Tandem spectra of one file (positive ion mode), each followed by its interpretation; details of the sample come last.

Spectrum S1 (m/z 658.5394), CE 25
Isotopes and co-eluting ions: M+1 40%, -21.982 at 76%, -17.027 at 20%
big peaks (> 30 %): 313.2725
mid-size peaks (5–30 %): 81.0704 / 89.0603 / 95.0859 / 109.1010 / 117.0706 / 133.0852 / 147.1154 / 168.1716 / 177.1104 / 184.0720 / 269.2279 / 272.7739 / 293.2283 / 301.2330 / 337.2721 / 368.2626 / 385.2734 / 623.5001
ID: Lipid: DG 16:0_22:6 (C41H68O5, [M+NH4]+). Chain lengths come from the fragments; sn-positions and double-bond positions are open. tR 21.9 min.
Peak assignments: m/z 81.0704 C6H9+; m/z 95.0859 C7H11+; m/z 109.1010 C8H13+; m/z 117.0706 C9H9+; m/z 269.2279 C20H29+; m/z 385.2734 C25H37O3+

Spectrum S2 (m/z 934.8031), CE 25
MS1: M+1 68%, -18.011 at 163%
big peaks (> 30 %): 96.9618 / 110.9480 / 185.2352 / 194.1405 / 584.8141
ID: Unassigned. tR 21.9 min.

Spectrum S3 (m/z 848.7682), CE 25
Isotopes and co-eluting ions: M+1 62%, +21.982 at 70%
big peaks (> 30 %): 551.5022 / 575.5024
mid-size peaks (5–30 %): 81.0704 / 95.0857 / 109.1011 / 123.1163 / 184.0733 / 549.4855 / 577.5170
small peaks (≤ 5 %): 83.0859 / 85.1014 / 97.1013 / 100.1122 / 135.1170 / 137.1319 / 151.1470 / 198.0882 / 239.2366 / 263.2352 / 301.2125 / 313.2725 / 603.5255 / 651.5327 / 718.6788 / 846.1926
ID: Level 3: TG 50:2 | C53H98O6 | [M+NH4]+. tR 21.9 min.
Peak assignments: m/z 81.0704 C6H9+; m/z 83.0859 C6H11+; m/z 95.0857 C7H11+; m/z 109.1011 C8H13+; m/z 123.1163 C9H15+; m/z 239.2366 C16H31O+; m/z 551.5022 C35H67O4+; m/z 575.5024 C37H67O4+

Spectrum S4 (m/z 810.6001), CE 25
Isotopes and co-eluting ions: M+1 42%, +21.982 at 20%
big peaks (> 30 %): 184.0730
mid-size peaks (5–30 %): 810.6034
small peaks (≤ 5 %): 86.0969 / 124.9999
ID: Ion C46H85NO8P+, likely [M+H]+ of C46H84NO8P; structure open. Estimated probability 1.00. tR 21.9 min.
Peak assignments: m/z 184.0730 C5H15NO4P+; m/z 810.6034 precursor

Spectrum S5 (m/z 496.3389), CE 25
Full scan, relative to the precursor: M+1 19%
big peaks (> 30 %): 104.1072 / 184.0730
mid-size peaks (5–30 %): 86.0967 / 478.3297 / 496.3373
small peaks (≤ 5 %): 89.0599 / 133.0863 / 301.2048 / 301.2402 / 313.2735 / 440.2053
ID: Level 3: LPC 16:0 | C24H50NO7P | [M+H]+. Branching and the place of the chain on the backbone are not determined. tR 21.9 min.
Peak assignments: m/z 86.0967 C5H12N+; m/z 104.1072 C5H14NO+; m/z 184.0730 C5H15NO4P+; m/z 313.2735 C19H37O3+; m/z 478.3297 C24H49NO6P+; m/z 496.3373 precursor

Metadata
Organism: Mus musculus
Mass spectrometer: Thermo Q Exactive Plus Orbitrap
Sample: method: positive mode, reversed phase C18; genotype: wild type; treatment: 24 h fasting, no NAC; material: liver; chromatography: Reversed phase; ACQUITY UPLC CSH C18 (100 x 2.1mm,1.7um)
Data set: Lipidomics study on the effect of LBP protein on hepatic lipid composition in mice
